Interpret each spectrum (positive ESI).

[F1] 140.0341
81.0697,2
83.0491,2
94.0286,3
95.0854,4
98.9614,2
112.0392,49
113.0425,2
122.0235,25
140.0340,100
C6H6NO3+; most likely C6H5NO3 as [M+H]+. No structure assigned. Observed at 97 s.
Candidates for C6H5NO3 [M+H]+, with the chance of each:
- 5-Hydroxypicolinic acid, O=C(O)c1ccc(O)cn1, p=0.16
- 2-oxo-3H-pyridine-6-carboxylic acid, O=C1CC=CC(C(=O)O)=N1, p=0.03
- something else, p=0.81
Peak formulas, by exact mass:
- m/z 140.0340 C6H6NO3+ precursor
- m/z 122.0235 C6H4NO2+ loss of H2O
- m/z 112.0392 C5H6NO2+ loss of CO
- m/z 94.0286 C5H4NO+ loss of CH2O2

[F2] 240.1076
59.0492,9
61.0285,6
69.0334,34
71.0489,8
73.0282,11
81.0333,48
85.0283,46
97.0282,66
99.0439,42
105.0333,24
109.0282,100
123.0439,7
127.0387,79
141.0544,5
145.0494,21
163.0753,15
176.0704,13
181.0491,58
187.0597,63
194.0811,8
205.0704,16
C8H18NO7+; most likely C8H14O7 as [M+NH4]+. No structure assigned. Observed at 91 s.
Peak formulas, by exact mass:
- m/z 205.0704 C8H13O6+ loss of H2O + NH3
- m/z 187.0597 C8H11O5+ loss of 2 H2O + NH3
- m/z 145.0494 C6H9O4+ loss of C2H9NO3
- m/z 141.0544 C7H9O3+ loss of CH9NO4
- m/z 127.0387 C6H7O3+ loss of C2H11NO4
- m/z 123.0439 C7H7O2+ loss of CH11NO5
- m/z 109.0282 C6H5O2+ loss of C2H13NO5
- m/z 105.0333 C7H5O+ loss of CH13NO6
- m/z 99.0439 C5H7O2+ loss of C3H11NO5
- m/z 97.0282 C5H5O2+ loss of C3H13NO5
- m/z 85.0283 C4H5O2+ loss of C4H13NO5
- m/z 81.0333 C5H5O+ loss of C3H13NO6
- m/z 73.0282 C3H5O2+ loss of C5H13NO5
- m/z 71.0489 C4H7O+ loss of C4H11NO6
- m/z 69.0334 C4H5O+ loss of C4H13NO6
- m/z 61.0285 C2H5O2+ loss of C6H13NO5
- m/z 59.0492 C3H7O+ loss of C5H11NO6

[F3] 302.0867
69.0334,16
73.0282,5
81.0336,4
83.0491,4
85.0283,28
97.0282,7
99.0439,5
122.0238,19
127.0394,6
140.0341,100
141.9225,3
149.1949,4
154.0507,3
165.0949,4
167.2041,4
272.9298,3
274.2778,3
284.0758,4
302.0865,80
C12H16NO8+; most likely C12H15NO8 as [M+H]+. No structure assigned. Observed at 88 s.
Candidates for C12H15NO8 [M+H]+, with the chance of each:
- O=C(O)c1cn(C2OC(CO)C(O)C(O)C2O)ccc1=O (in silico), p=0.10
- O=C(O)c1cnccc1OC1OC(CO)C(O)C(O)C1O, p=0.07
- something else, p=0.83
Peak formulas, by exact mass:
- m/z 302.0865 C12H16NO8+ precursor
- m/z 284.0758 C12H14NO7+ loss of H2O
- m/z 140.0341 C6H6NO3+ loss of C6H10O5
- m/z 127.0394 C6H7O3+ loss of C6H9NO5
- m/z 122.0238 C6H4NO2+ loss of C6H12O6
- m/z 99.0439 C5H7O2+
- m/z 97.0282 C5H5O2+
- m/z 85.0283 C4H5O2+
- m/z 81.0336 C5H5O+
- m/z 73.0282 C3H5O2+
- m/z 69.0334 C4H5O+

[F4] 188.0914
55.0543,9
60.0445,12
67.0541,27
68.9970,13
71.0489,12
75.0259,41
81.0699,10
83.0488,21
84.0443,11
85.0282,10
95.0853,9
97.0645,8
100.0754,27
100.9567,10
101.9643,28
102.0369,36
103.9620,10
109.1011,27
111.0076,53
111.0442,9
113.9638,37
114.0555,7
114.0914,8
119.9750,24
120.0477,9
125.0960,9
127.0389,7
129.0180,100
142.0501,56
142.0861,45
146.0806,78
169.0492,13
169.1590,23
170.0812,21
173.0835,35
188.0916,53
The ion is C8H14NO4+. Observed at 104 s.
Peak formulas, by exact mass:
- m/z 188.0916 C8H14NO4+ precursor
- m/z 170.0812 C8H12NO3+ loss of H2O
- m/z 146.0806 C6H12NO3+ loss of C2H2O
- m/z 142.0861 C7H12NO2+ loss of CH2O2
- m/z 142.0501 C6H8NO3+ loss of C2H6O
- m/z 129.0180 C5H5O4+ loss of C3H9N
- m/z 127.0389 C6H7O3+ loss of C2H7NO
- m/z 114.0914 C6H12NO+ loss of C2H2O3
- m/z 114.0555 C5H8NO2+ loss of C3H6O2
- m/z 111.0442 C6H7O2+ loss of C2H7NO2
- m/z 111.0076 C5H3O3+ loss of C3H11NO
- m/z 100.0754 C5H10NO+ loss of C3H4O3
- m/z 97.0645 C6H9O+ loss of C2H5NO3
- m/z 95.0853 C7H11+ loss of CH3NO4
- m/z 85.0282 C4H5O2+ loss of C4H9NO2
- m/z 84.0443 C4H6NO+ loss of C4H8O3
- m/z 83.0488 C5H7O+ loss of C3H7NO3
- m/z 81.0699 C6H9+ loss of C2H5NO4
- m/z 71.0489 C4H7O+ loss of C4H7NO3
- m/z 68.9970 C3HO2+ loss of C5H13NO2
- m/z 67.0541 C5H7+ loss of C3H7NO4
- m/z 60.0445 C2H6NO+ loss of C6H8O3
- m/z 55.0543 C4H7+ loss of C4H7NO4

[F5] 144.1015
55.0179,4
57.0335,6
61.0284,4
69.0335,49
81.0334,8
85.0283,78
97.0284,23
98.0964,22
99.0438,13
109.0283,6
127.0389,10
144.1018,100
The ion is C7H14NO2+. Observed at 80 s.
Peak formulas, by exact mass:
- m/z 144.1018 C7H14NO2+ precursor
- m/z 99.0438 C5H7O2+ loss of C2H7N
- m/z 98.0964 C6H12N+ loss of CH2O2
- m/z 85.0283 C4H5O2+ loss of C3H9N
- m/z 81.0334 C5H5O+ loss of C2H9NO
- m/z 69.0335 C4H5O+ loss of C3H9NO
- m/z 61.0284 C2H5O2+ loss of C5H9N
- m/z 57.0335 C3H5O+ loss of C4H9NO
- m/z 55.0179 C3H3O+ loss of C4H11NO

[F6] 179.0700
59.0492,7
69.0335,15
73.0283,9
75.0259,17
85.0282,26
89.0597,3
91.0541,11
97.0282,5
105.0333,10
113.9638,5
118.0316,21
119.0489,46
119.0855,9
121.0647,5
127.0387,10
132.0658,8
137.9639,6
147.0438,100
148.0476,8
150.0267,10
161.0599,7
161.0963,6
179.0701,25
The ion is C10H11O3+. Observed at 102 s.
Peak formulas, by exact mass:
- m/z 179.0701 C10H11O3+ precursor
- m/z 161.0599 C10H9O2+ loss of H2O
- m/z 147.0438 C9H7O2+ loss of CH4O
- m/z 127.0387 C6H7O3+ loss of C4H4
- m/z 121.0647 C8H9O+ loss of C2H2O2
- m/z 119.0489 C8H7O+ loss of C2H4O2
- m/z 105.0333 C7H5O+ loss of C3H6O2
- m/z 97.0282 C5H5O2+ loss of C5H6O
- m/z 91.0541 C7H7+ loss of C3H4O3
- m/z 85.0282 C4H5O2+ loss of C6H6O
- m/z 73.0283 C3H5O2+ loss of C7H6O
- m/z 69.0335 C4H5O+ loss of C6H6O2
- m/z 59.0492 C3H7O+ loss of C7H4O2

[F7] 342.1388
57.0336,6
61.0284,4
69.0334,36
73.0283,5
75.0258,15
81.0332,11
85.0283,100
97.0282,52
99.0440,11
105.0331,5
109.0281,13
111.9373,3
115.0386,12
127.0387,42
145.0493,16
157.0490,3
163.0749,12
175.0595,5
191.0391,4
C12H24NO10+; most likely C12H20O10 as [M+NH4]+. No structure assigned. Observed at 91 s.
Candidates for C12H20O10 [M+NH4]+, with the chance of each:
- bis-fructose 2',1:2,1'-dianhydride, OCC1OC2(COC3(CO2)OC(CO)C(O)C3O)C(O)C1O, p=0.11
- OCC1OC(O)C(O)C(O)C1OC1OC2COC(C2O)C1O, p=0.10
- OCC1OC2OCC3(OCC(O)C(O)C3O)OC2C(O)C1O, p=0.10
- OCC1OC2OC3C(OC(CO)C(O)C3O)OC2C(O)C1O, p=0.10
- OCC1OC2OCC3(OC(CO)C(O)C3O)OC2C(O)C1O, p=0.09
- something else, p=0.50
Peak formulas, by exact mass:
- m/z 175.0595 C7H11O5+ loss of C5H13NO5
- m/z 163.0749 C10H11O2+ loss of C2H13NO8
- m/z 145.0493 C6H9O4+ loss of C6H15NO6
- m/z 127.0387 C6H7O3+
- m/z 115.0386 C5H7O3+
- m/z 109.0281 C6H5O2+
- m/z 105.0331 C7H5O+
- m/z 99.0440 C5H7O2+
- m/z 97.0282 C5H5O2+
- m/z 85.0283 C4H5O2+
- m/z 81.0332 C5H5O+
- m/z 73.0283 C3H5O2+
- m/z 69.0334 C4H5O+
- m/z 61.0284 C2H5O2+
- m/z 57.0336 C3H5O+

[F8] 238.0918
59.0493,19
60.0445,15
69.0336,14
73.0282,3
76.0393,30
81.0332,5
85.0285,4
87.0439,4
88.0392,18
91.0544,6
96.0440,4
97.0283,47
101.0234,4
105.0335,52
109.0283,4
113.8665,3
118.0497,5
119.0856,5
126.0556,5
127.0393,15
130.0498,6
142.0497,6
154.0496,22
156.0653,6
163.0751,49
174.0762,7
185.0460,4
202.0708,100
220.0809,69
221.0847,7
C8H16NO7+; most likely C8H15NO7 as [M+H]+. No structure assigned. Class: Carboxylic acids and derivatives. Observed at 80 s.
Peak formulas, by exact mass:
- m/z 220.0809 C8H14NO6+ loss of H2O
- m/z 202.0708 C8H12NO5+ loss of 2 H2O
- m/z 174.0762 C7H12NO4+ loss of CH2O2 + H2O
- m/z 156.0653 C7H10NO3+ loss of CH6O4
- m/z 154.0496 C7H8NO3+ loss of CH8O4
- m/z 142.0497 C6H8NO3+ loss of C2H8O4
- m/z 130.0498 C5H8NO3+ loss of C3H8O4
- m/z 127.0393 C6H7O3+ loss of C2H9NO4
- m/z 126.0556 C6H8NO2+ loss of C2H8O5
- m/z 118.0497 C4H8NO3+ loss of C4H8O4
- m/z 109.0283 C6H5O2+ loss of C2H11NO5
- m/z 105.0335 C7H5O+ loss of CH11NO6
- m/z 97.0283 C5H5O2+ loss of C3H11NO5
- m/z 91.0544 C7H7+ loss of CH9NO7
- m/z 88.0392 C3H6NO2+ loss of C5H10O5
- m/z 85.0285 C4H5O2+ loss of C4H11NO5
- m/z 81.0332 C5H5O+ loss of C3H11NO6
- m/z 76.0393 C2H6NO2+ loss of C6H10O5
- m/z 69.0336 C4H5O+ loss of C4H11NO6
- m/z 60.0445 C2H6NO+ loss of C6H10O6
- m/z 59.0493 C3H7O+ loss of C5H9NO6

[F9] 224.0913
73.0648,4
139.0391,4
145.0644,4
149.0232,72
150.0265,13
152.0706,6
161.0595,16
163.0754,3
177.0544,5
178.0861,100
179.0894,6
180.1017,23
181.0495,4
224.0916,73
C11H14NO4+; most likely C11H13NO4 as [M+H]+. No structure assigned. Observed at 92 s.
Peak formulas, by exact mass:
- m/z 224.0916 C11H14NO4+ precursor
- m/z 180.1017 C10H14NO2+ loss of CO2
- m/z 178.0861 C10H12NO2+ loss of CH2O2
- m/z 177.0544 C10H9O3+ loss of CH5NO
- m/z 161.0595 C10H9O2+ loss of CH5NO2
- m/z 152.0706 C8H10NO2+ loss of C3H4O2
- m/z 149.0232 C8H5O3+ loss of C3H9NO
- m/z 145.0644 C10H9O+ loss of CH5NO3

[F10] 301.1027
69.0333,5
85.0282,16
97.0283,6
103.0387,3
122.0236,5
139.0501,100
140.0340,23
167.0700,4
C12H17N2O7+; most likely C12H16N2O7 as [M+H]+. No structure assigned. Observed at 98 s.
Peak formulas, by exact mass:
- m/z 140.0340 C6H6NO3+ loss of C6H11NO4
- m/z 139.0501 C6H7N2O2+ loss of C6H10O5
- m/z 122.0236 C6H4NO2+ loss of C6H13NO5
- m/z 97.0283 C5H5O2+
- m/z 85.0282 C4H5O2+
- m/z 69.0333 C4H5O+

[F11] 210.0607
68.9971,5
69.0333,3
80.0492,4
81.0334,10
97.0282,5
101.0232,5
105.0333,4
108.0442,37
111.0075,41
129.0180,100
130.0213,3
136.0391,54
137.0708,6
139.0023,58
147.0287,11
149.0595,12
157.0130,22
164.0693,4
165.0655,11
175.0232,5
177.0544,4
C6H12NO7+; most likely C6H8O7 as [M+NH4]+. No structure assigned. Observed at 101 s.
Candidates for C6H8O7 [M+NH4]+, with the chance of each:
- 4,5-dehydro-glucuronic acid, O=C(O)C1=C(O)C(O)C(O)C(O)O1, p=0.07
- Citric acid, O=C(O)CC(O)(CC(=O)O)C(=O)O, p=0.07
- 5-dehydro-4-deoxy-glucaric acid, O=C(O)C(=O)CC(O)C(O)C(=O)O, p=0.06
- Isocitric acid, O=C(O)CC(C(=O)O)C(O)C(=O)O, p=0.06
- Glucaro-1,4-lactone, O=C1OC(C(O)C(=O)O)C(O)C1O, p=0.03
- something else, p=0.71
Peak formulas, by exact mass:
- m/z 175.0232 C6H7O6+ loss of H2O + NH3
- m/z 157.0130 C6H5O5+ loss of 2 H2O + NH3
- m/z 147.0287 C5H7O5+ loss of CH5NO2
- m/z 129.0180 C5H5O4+ loss of CH7NO3
- m/z 111.0075 C5H3O3+ loss of CH9NO4
- m/z 101.0232 C4H5O3+ loss of C2H7NO4
- m/z 97.0282 C5H5O2+ loss of CH7NO5
- m/z 81.0334 C5H5O+ loss of CH7NO6
- m/z 68.9971 C3HO2+ loss of C3H11NO5

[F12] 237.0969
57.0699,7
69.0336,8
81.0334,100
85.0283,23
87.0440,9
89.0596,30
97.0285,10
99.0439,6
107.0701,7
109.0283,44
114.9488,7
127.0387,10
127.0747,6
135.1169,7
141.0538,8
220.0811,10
C9H17O7+; most likely C9H16O7 as [M+H]+. No structure assigned. Class: Organooxygen compounds. Observed at 90 s.
Candidates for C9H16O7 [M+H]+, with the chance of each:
- COC1C(O)C(O)C(O)C(O)C1OC(C)=O, p=0.18
- [(3R,6R)-3,4,6-trihydroxy-5-methoxyoxan-2-yl]methyl acetate, COC1C(O)OC(COC(C)=O)C(O)C1O, p=0.05
- something else, p=0.77
Peak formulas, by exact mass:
- m/z 141.0538 C7H9O3+ loss of C2H8O4
- m/z 127.0747 C7H11O2+ loss of C2H6O5
- m/z 127.0387 C6H7O3+ loss of C3H10O4
- m/z 109.0283 C6H5O2+ loss of C3H12O5
- m/z 107.0701 C4H11O3+ loss of C5H6O4
- m/z 99.0439 C5H7O2+ loss of C4H10O5
- m/z 97.0285 C5H5O2+ loss of C4H12O5
- m/z 89.0596 C4H9O2+ loss of C5H8O5
- m/z 87.0440 C4H7O2+ loss of C5H10O5
- m/z 85.0283 C4H5O2+ loss of C5H12O5
- m/z 81.0334 C5H5O+ loss of C4H12O6
- m/z 69.0336 C4H5O+ loss of C5H12O6
- m/z 57.0699 C4H9+ loss of C5H8O7

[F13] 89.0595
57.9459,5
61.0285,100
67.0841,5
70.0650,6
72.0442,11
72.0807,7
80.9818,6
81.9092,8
The ion is C4H9O2+. May be an in-source fragment. Observed at 79 s.
Peak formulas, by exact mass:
- m/z 61.0285 C2H5O2+ loss of C2H4

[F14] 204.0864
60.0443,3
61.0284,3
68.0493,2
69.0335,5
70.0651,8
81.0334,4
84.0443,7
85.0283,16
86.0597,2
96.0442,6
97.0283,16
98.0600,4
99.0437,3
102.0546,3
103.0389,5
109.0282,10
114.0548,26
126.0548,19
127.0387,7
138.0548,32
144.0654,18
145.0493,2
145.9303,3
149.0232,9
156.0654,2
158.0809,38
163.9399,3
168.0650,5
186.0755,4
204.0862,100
The ion is C8H14NO5+. Observed at 83 s.
Candidates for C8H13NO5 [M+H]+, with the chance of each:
- 1-(3-carboxy-3-hydroxypropyl)azetidine-2-carboxylic acid, O=C(O)C(O)CCN1CCC1C(=O)O, p=0.36
- something else, p=0.64
Peak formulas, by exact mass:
- m/z 204.0862 C8H14NO5+ precursor
- m/z 186.0755 C8H12NO4+ loss of H2O
- m/z 168.0650 C8H10NO3+ loss of 2 H2O
- m/z 158.0809 C7H12NO3+ loss of CH2O2
- m/z 156.0654 C7H10NO3+ loss of CH4O2
- m/z 145.0493 C6H9O4+ loss of C2H5NO
- m/z 144.0654 C6H10NO3+ loss of C2H4O2
- m/z 138.0548 C7H8NO2+ loss of CH6O3
- m/z 127.0387 C6H7O3+ loss of C2H7NO2
- m/z 126.0548 C6H8NO2+ loss of C2H6O3
- m/z 114.0548 C5H8NO2+ loss of C3H6O3
- m/z 109.0282 C6H5O2+ loss of C2H9NO3
- m/z 103.0389 C4H7O3+ loss of C4H7NO2
- m/z 102.0546 C4H8NO2+ loss of C4H6O3
- m/z 99.0437 C5H7O2+ loss of C3H7NO3
- m/z 98.0600 C5H8NO+ loss of C3H6O4
- m/z 97.0283 C5H5O2+ loss of C3H9NO3
- m/z 96.0442 C5H6NO+ loss of C3H8O4
- m/z 86.0597 C4H8NO+ loss of C4H6O4
- m/z 85.0283 C4H5O2+ loss of C4H9NO3
- m/z 84.0443 C4H6NO+ loss of C4H8O4
- m/z 81.0334 C5H5O+ loss of C3H9NO4
- m/z 70.0651 C4H8N+ loss of C4H6O5
- m/z 69.0335 C4H5O+ loss of C4H9NO4
- m/z 68.0493 C4H6N+ loss of C4H8O5
- m/z 61.0284 C2H5O2+ loss of C6H9NO3
- m/z 60.0443 C2H6NO+ loss of C6H8O4

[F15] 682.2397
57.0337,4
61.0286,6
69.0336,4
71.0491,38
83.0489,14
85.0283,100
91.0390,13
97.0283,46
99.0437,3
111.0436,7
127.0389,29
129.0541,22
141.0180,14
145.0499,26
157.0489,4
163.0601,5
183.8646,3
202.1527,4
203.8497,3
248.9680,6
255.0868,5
Ion formula probably C24H44NO21+. Class: Organooxygen compounds. Observed at 94 s.
Peak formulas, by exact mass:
- m/z 255.0868 C12H15O6+
- m/z 163.0601 C6H11O5+
- m/z 145.0499 C6H9O4+
- m/z 141.0180 C6H5O4+
- m/z 129.0541 C6H9O3+
- m/z 127.0389 C6H7O3+
- m/z 111.0436 C6H7O2+
- m/z 97.0283 C5H5O2+
- m/z 91.0390 C3H7O3+
- m/z 85.0283 C4H5O2+
- m/z 83.0489 C5H7O+
- m/z 71.0491 C4H7O+
- m/z 61.0286 C2H5O2+

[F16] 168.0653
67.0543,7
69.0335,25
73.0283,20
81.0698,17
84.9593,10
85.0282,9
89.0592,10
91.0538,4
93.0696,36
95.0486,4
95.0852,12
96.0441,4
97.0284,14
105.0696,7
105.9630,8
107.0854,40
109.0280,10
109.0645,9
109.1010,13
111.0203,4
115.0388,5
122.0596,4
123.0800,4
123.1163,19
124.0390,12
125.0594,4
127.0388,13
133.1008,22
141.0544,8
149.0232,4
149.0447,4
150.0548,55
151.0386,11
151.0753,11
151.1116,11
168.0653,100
The ion is C8H10NO3+. Observed at 84 s.
Peak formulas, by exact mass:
- m/z 168.0653 C8H10NO3+ precursor
- m/z 151.0386 C8H7O3+ loss of NH3
- m/z 150.0548 C8H8NO2+ loss of H2O
- m/z 141.0544 C7H9O3+ loss of HCN
- m/z 127.0388 C6H7O3+ loss of C2H3N
- m/z 125.0594 C7H9O2+ loss of HNCO
- m/z 124.0390 C6H6NO2+ loss of C2H4O
- m/z 122.0596 C7H8NO+ loss of CH2O2
- m/z 115.0388 C5H7O3+ loss of C3H3N
- m/z 109.0645 C7H9O+ loss of CHNO2
- m/z 109.0280 C6H5O2+ loss of C2H5NO
- m/z 97.0284 C5H5O2+ loss of C3H5NO
- m/z 96.0441 C5H6NO+ loss of C3H4O2
- m/z 95.0486 C6H7O+ loss of C2H3NO2
- m/z 93.0696 C7H9+ loss of CHNO3
- m/z 91.0538 C7H7+ loss of CH3NO3
- m/z 85.0282 C4H5O2+ loss of C4H5NO
- m/z 81.0698 C6H9+ loss of C2HNO3
- m/z 73.0283 C3H5O2+ loss of C5H5NO
- m/z 69.0335 C4H5O+ loss of C4H5NO2
- m/z 67.0543 C5H7+ loss of C3H3NO3

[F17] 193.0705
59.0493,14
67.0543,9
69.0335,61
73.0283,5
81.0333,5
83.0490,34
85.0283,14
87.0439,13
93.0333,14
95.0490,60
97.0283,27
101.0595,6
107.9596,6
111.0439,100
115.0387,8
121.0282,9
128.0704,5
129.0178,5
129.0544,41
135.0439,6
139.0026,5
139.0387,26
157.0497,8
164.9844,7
Neutral formula C7H12O6 ([M+H]+); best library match Quinic acid, SMILES O=C(O)C1(O)CC(O)C(O)C(O)C1. Compound class: Organic oxygen compounds > Organooxygen compounds. Observed at 93 s.
Peak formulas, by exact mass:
- m/z 157.0497 C7H9O4+ loss of 2 H2O
- m/z 139.0387 C7H7O3+ loss of 3 H2O
- m/z 129.0544 C6H9O3+ loss of CH2O2 + H2O
- m/z 121.0282 C7H5O2+ loss of H8O4
- m/z 115.0387 C5H7O3+ loss of C2H6O3
- m/z 111.0439 C6H7O2+ loss of CH6O4
- m/z 101.0595 C5H9O2+ loss of C2H4O4
- m/z 97.0283 C5H5O2+ loss of C2H8O4
- m/z 95.0490 C6H7O+ loss of CH6O5
- m/z 93.0333 C6H5O+ loss of CH8O5
- m/z 85.0283 C4H5O2+ loss of C3H8O4
- m/z 83.0490 C5H7O+ loss of C2H6O5
- m/z 69.0335 C4H5O+ loss of C3H8O5
- m/z 67.0543 C5H7+ loss of C2H6O6

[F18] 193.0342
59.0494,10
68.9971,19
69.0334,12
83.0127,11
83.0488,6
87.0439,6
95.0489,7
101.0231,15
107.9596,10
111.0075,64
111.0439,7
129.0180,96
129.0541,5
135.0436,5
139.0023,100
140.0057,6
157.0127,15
Tentative: Citric acid (C6H8O7, [M+H]+), O=C(O)CC(O)(CC(=O)O)C(=O)O, or a close isomer. (Carboxylic acids and derivatives). Observed at 101 s.
Peak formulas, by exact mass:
- m/z 157.0127 C6H5O5+ loss of 2 H2O
- m/z 129.0180 C5H5O4+ loss of CH2O2 + H2O
- m/z 111.0075 C5H3O3+ loss of CH6O4
- m/z 68.9971 C3HO2+ loss of C3H8O5

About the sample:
The study covers: Aspergillaceae sp., Meruliaceae sp.
Instrument: Q Exactive Plus
This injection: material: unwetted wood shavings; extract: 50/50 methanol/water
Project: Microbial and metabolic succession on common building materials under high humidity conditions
